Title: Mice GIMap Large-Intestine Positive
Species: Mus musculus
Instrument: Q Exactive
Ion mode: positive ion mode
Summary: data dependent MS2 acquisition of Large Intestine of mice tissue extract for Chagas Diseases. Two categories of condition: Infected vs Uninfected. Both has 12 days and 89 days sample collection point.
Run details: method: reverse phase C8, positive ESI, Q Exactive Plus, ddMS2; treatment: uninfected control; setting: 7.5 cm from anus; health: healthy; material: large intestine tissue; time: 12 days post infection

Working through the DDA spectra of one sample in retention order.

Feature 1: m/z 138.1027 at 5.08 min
138.103 100 C7H12N3+ (precursor)
56.050 22 C3H6N+ loss of C4H6N2
97.076 21 C5H9N2+ loss of C2H3N
121.076 16 C7H9N2+ loss of NH3
95.060 11 C5H7N2+ loss of C2H5N
70.065 9 C4H8N+ loss of C3H4N2
80.050 7 C5H6N+ loss of C2H6N2
94.065 6 C6H8N+ loss of CH4N2
83.060 6 C4H7N2+ loss of C3H5N
68.050 5 C4H6N+ loss of C3H6N2
110.060 4
96.056 4 C4H6N3+ loss of C3H6
81.045 4 C4H5N2+ loss of C3H7N
82.065 4 C5H8N+ loss of C2H4N2
69.045 4 C3H5N2+ loss of C4H7N
111.092 4 C6H11N2+ loss of HCN
110.071 4 C5H8N3+ loss of C2H4
58.065 3 C3H8N+ loss of C4H4N2
97.040 3
96.081 3 C6H10N+ loss of CH2N2
111.056 2
54.034 2 C3H4N+ loss of C4H8N2
The ion is C7H12N3+. Estimated probability 1.00.

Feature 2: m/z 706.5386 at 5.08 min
184.074 100 C5H15NO4P+
86.096 29 C5H12N+
125.000 21 C2H6O4P+
60.081 5 C3H10N+
71.073 3
185.077 3
98.984 3
439.204 2
327.077 2
Lipid: PC 30:0 (C38H76NO8P, [M+H]+).

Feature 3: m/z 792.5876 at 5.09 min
184.074 100 C5H15NO4P+
86.097 30 C5H12N+
125.000 21 C2H6O4P+
60.081 6 C3H10N+
59.049 5 C3H7O+
67.054 4
71.073 4
81.070 3
651.532 3
57.070 3
104.107 3
146.982 3
98.984 3
71.086 2
91.054 2
[M+H]+ of PC O-38:6, C46H82NO7P. Estimated probability 0.90.

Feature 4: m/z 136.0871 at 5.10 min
136.087 100 C7H10N3+ (precursor)
109.076 37 C6H9N2+ loss of HCN
95.061 28 C5H7N2+ loss of C2H3N
96.068 24
68.050 14 C4H6N+ loss of C3H4N2
91.054 9
119.061 6 C7H7N2+ loss of NH3
54.034 5 C3H4N+ loss of C4H6N2
108.056 3 C5H6N3+ loss of C2H4
118.065 3
56.050 3 C3H6N+ loss of C4H4N2
83.060 3 C4H7N2+ loss of C3H3N
108.081 3
121.064 2
81.045 2 C4H5N2+ loss of C3H5N
94.065 2 C6H8N+ loss of CH2N2
93.045 2 C5H5N2+ loss of C2H5N
107.061 2 C6H7N2+ loss of CH3N
82.065 2 C5H8N+ loss of C2H2N2
70.065 2 C4H8N+ loss of C3H2N2
92.049 2 C6H6N+ loss of CH4N2
107.073 1
The ion is C7H10N3+. Estimated probability 1.00.

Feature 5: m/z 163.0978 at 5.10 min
163.098 100 C8H11N4+ (precursor)
122.071 71 C6H8N3+ loss of C2H3N
54.034 58 C3H4N+ loss of C5H7N3
81.045 44 C4H5N2+ loss of C4H6N2
82.053 38
123.079 31 C6H9N3+•
136.087 26 C7H10N3+ loss of HCN
95.060 18 C5H7N2+ loss of C3H4N2
140.082 8
121.076 8 C7H9N2+ loss of CH2N2
146.071 7 C8H8N3+ loss of NH3
120.056 6 C6H6N3+ loss of C2H5N
97.076 6 C5H9N2+ loss of C3H2N2
68.050 5 C4H6N+ loss of C4H5N3
56.050 4 C3H6N+ loss of C5H5N3
83.060 4 C4H7N2+ loss of C4H4N2
105.045 4 C6H5N2+ loss of C2H6N2
108.056 3 C5H6N3+ loss of C3H5N
80.050 3 C5H6N+ loss of C3H5N3
107.060 3 C6H7N2+ loss of C2H4N2
110.071 3 C5H8N3+ loss of C3H3N
119.061 3
The ion is C8H11N4+. Estimated probability 1.00.

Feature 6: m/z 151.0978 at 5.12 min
111.079 100
151.098 98 C7H11N4+ (precursor)
110.071 50 C5H8N3+ loss of C2H3N
124.087 19 C6H10N3+ loss of HCN
134.071 14 C7H8N3+ loss of NH3
69.045 13 C3H5N2+ loss of C4H6N2
68.050 13 C4H6N+ loss of C3H5N3
83.060 12 C4H7N2+ loss of C3H4N2
109.076 11 C6H9N2+ loss of CH2N2
82.065 6 C5H8N+ loss of C2H3N3
84.056 5 C3H6N3+ loss of C4H5N
110.035 5
93.045 5 C5H5N2+ loss of C2H6N2
67.029 5 C3H3N2+ loss of C4H8N2
108.056 5 C5H6N3+ loss of C2H5N
81.045 4 C4H5N2+ loss of C3H6N2
56.050 4
96.056 4
58.065 4
95.060 3
133.051 3
107.061 3
The ion is C7H11N4+. Estimated probability 0.99.

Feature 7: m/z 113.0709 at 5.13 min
83.060 100 C4H7N2+ loss of CH2O
69.034 32 C4H5O+ loss of CH4N2
70.029 25 C3H4NO+ loss of C2H5N
113.071 22 C5H9N2O+ (precursor)
54.034 19 C3H4N+ loss of C2H5NO
96.008 16
70.065 13 C4H8N+ loss of HNCO
96.081 11
81.045 8 C4H5N2+ loss of CH4O
60.045 6 C2H6NO+ loss of C3H3N
95.060 5 C5H7N2+ loss of H2O
56.050 3
72.081 3
68.050 3
58.065 3
96.044 3
71.060 3
72.044 2
85.076 2
Ion C5H9N2O+, likely [M+H]+ of C5H8N2O; structure open. Estimated probability 0.73.
Candidates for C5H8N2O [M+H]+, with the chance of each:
  2H-pyrimidin-1-ylmethanol, OCN1C=CC=NC1: 0.13
  not listed: 0.87

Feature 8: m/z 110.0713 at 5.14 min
110.071 100 C5H8N3+ (precursor)
69.045 15 C3H5N2+ loss of C2H3N
68.050 8 C4H6N+ loss of CH2N2
83.060 5 C4H7N2+ loss of HCN
93.045 4 C5H5N2+ loss of NH3
87.004 3
82.065 1
56.050 1 C3H6N+ loss of C2H2N2
81.045 1 C4H5N2+ loss of CH3N
67.029 1 C3H3N2+ loss of C2H5N
The ion is C5H8N3+. Estimated probability 1.00.

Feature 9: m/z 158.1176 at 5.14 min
112.112 100 C7H14N+ loss of CH2O2
86.096 63 C5H12N+ loss of C3H4O2
56.050 40 C3H6N+ loss of C5H10O2
158.118 26 C8H16NO2+ (precursor)
102.055 24 C4H8NO2+ loss of C4H8
69.070 18 C5H9+ loss of C3H7NO2
70.065 11 C4H8N+ loss of C4H8O2
87.055 8
130.123 7 C7H16NO+ loss of CO
112.076 6 C6H10NO+ loss of C2H6O
84.081 4
55.055 3
59.061 2
Ion C8H16NO2+, likely [M+H]+ of C8H15NO2; structure open. Likely class: Carboxylic acids and derivatives. Estimated probability 0.88.
Candidates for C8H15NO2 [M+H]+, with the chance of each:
  2-(ethenylamino)-4-methylpentanoic acid, C=CNC(CC(C)C)C(=O)O: 0.13
  2-methyl-4-(2-methylpropyl)-1,3-oxazolidin-5-one, CC(C)CC1NC(C)OC1=O: 0.04
  not listed: 0.83

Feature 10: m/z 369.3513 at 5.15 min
369.351 100 C27H45+ (precursor)
81.070 44 C6H9+
147.117 42 C11H15+
95.086 38 C7H11+
109.101 33 C8H13+
161.133 31 C12H17+
135.117 28 C10H15+
105.070 22 C8H9+
93.070 20 C7H9+
67.054 20 C5H7+
119.086 18 C9H11+
69.070 18 C5H9+
83.086 16 C6H11+
107.086 15 C8H11+
133.101 14 C10H13+
121.101 13 C9H13+
149.133 13 C11H17+
55.055 12 C4H7+
175.148 11 C13H19+ loss of C14H26
91.054 11 C7H7+
57.070 11 C4H9+
123.117 11 C9H15+
The ion is C27H45+. Likely class: Steroids and steroid derivatives. Estimated probability 1.00.

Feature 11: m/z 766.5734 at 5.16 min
184.074 100 C5H15NO4P+
86.097 31 C5H12N+
125.000 22 C2H6O4P+
60.081 6 C3H10N+
71.073 4
98.984 4
[M+H]+ of PC O-36:5, C44H80NO7P (rule-based lipid annotation).

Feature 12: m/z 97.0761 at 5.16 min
97.076 100 C5H9N2+ (precursor)
56.050 20 C3H6N+ loss of C2H3N
70.065 14 C4H8N+ loss of HCN
80.050 5 C5H6N+ loss of NH3
82.053 3
57.058 2
68.050 2 C4H6N+ loss of CH3N
54.034 1 C3H4N+ loss of C2H5N
69.045 1 C3H5N2+ loss of C2H4
53.039 1
The ion is C5H9N2+. Estimated probability 1.00.

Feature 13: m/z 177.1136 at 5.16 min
177.114 100 C9H13N4+ (precursor)
136.087 47 C7H10N3+ loss of C2H3N
95.060 26 C5H7N2+ loss of C4H6N2
109.076 18 C6H9N2+ loss of C3H4N2
122.071 17 C6H8N3+ loss of C3H5N
134.071 16 C7H8N3+ loss of C2H5N
137.095 16 C7H11N3+•
150.103 15 C8H12N3+ loss of HCN
54.034 11 C3H4N+ loss of C6H9N3
160.087 11 C9H10N3+ loss of NH3
97.076 10 C5H9N2+ loss of C4H4N2
68.050 10 C4H6N+ loss of C5H7N3
135.067 9 C6H7N4+ loss of C3H6
135.091 7 C8H11N2+ loss of CH2N2
94.065 7 C6H8N+ loss of C3H5N3
107.061 7 C6H7N2+ loss of C3H6N2
56.050 7 C3H6N+ loss of C6H7N3
81.045 7 C4H5N2+ loss of C5H8N2
83.060 6 C4H7N2+ loss of C5H6N2
96.069 6
119.061 6 C7H7N2+ loss of C2H6N2
136.050 5
The ion is C9H13N4+. Estimated probability 1.00.

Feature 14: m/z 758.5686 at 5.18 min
184.073 100 C5H15NO4P+
86.096 33 C5H12N+
125.000 23 C2H6O4P+
60.081 6 C3H10N+
71.073 4
98.984 4
104.107 2
Level 3: PC 34:2 | C42H80NO8P | [M+H]+.

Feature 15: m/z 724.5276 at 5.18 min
361.274 100 C23H37O3+
91.054 42 C7H7+
67.054 41 C5H7+
364.261 41 C18H39NO4P+
79.054 35 C6H7+
81.070 33 C6H9+
93.070 29 C7H9+
95.086 24 C7H11+
105.070 20 C8H9+
69.070 16 C5H9+
119.086 16 C9H11+
107.086 15 C8H11+
266.285 15 C18H36N+
55.055 14 C4H7+
203.179 11 C15H23+
97.065 11 C6H9O+
57.034 11 C3H5O+
121.101 11 C9H13+
131.086 10 C10H11+
133.102 10 C10H13+
83.086 8 C6H11+
117.070 7 C9H9+
[M+H]+ of PE O-36:5, C41H74NO7P. Estimated probability 0.98.

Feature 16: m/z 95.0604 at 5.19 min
95.060 100 C5H7N2+ (precursor)
54.034 39 C3H4N+ loss of C2H3N
68.050 22 C4H6N+ loss of HCN
67.054 4
78.034 4 C5H4N+ loss of NH3
67.029 1
66.034 1
55.055 1
The ion is C5H7N2+. Estimated probability 1.00.

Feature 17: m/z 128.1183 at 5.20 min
111.092 100 C6H11N2+ loss of NH3
70.065 48 C4H8N+ loss of C2H6N2
82.065 26 C5H8N+ loss of CH6N2
128.118 17 C6H14N3+ (precursor)
85.076 10 C4H9N2+ loss of C2H5N
100.076 7
55.055 7
86.060 5
58.066 5 C3H8N+ loss of C3H6N2
59.061 4
57.045 4
84.081 3 C5H10N+ loss of CH4N2
86.097 2
56.050 2 C3H6N+ loss of C3H8N2
85.040 2
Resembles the [M+H]+ spectrum of 2-(Piperazin-1-yl)ethanamine (NCCN1CCNCC1, m/z 130.1339); the precursor differs by -H2. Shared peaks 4, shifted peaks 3. Formula C6H13N3, [M+H]+. Treat the relationship as a lead only.

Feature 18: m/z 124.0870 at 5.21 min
124.087 100 C6H10N3+ (precursor)
83.060 12 C4H7N2+ loss of C2H3N
107.060 6 C6H7N2+ loss of NH3
81.045 5 C4H5N2+ loss of C2H5N
80.050 5 C5H6N+ loss of CH4N2
56.050 4 C3H6N+ loss of C3H4N2
97.076 3 C5H9N2+ loss of HCN
96.045 2
54.034 2 C3H4N+ loss of C3H6N2
68.050 1 C4H6N+ loss of C2H4N2
70.065 1 C4H8N+ loss of C2H2N2
The ion is C6H10N3+. Estimated probability 1.00.

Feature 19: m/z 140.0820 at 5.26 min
98.071 100 C4H8N3+ loss of C2H2O
140.082 57 C6H10N3O+ (precursor)
122.071 51 C6H8N3+ loss of H2O
99.055 21 C4H7N2O+ loss of C2H3N
58.029 19 C2H4NO+ loss of C4H6N2
56.050 12 C3H6N+ loss of C3H4N2O
70.065 8 C4H8N+ loss of C2H2N2O
123.092 8
57.045 7 C2H5N2+ loss of C4H5NO
97.076 7 C5H9N2+ loss of HNCO
95.061 6 C5H7N2+ loss of CH3NO
82.065 6 C5H8N+ loss of CH2N2O
99.092 6
81.045 6 C4H5N2+ loss of C2H5NO
74.096 5
71.061 5 C3H7N2+ loss of C3H3NO
58.065 5 C3H8N+ loss of C3H2N2O
112.087 5 C5H10N3+ loss of CO
98.096 4
59.061 4
68.049 4
123.055 3
Ion C6H10N3O+, likely [M+H]+ of C6H9N3O; structure open. Estimated probability 0.84.

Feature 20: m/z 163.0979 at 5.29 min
163.098 100 C8H11N4+ (precursor)
122.071 71 C6H8N3+ loss of C2H3N
54.034 51 C3H4N+ loss of C5H7N3
81.045 45 C4H5N2+ loss of C4H6N2
82.053 37
123.079 32 C6H9N3+•
136.087 28 C7H10N3+ loss of HCN
95.061 19 C5H7N2+ loss of C3H4N2
140.082 8
121.076 7 C7H9N2+ loss of CH2N2
146.071 6 C8H8N3+ loss of NH3
97.076 6 C5H9N2+ loss of C3H2N2
56.050 5 C3H6N+ loss of C5H5N3
68.050 5 C4H6N+ loss of C4H5N3
120.056 5 C6H6N3+ loss of C2H5N
105.045 4 C6H5N2+ loss of C2H6N2
83.060 4 C4H7N2+ loss of C4H4N2
108.056 3 C5H6N3+ loss of C3H5N
107.061 3
109.076 3
119.061 2
80.050 2
The ion is C8H11N4+. Estimated probability 1.00.
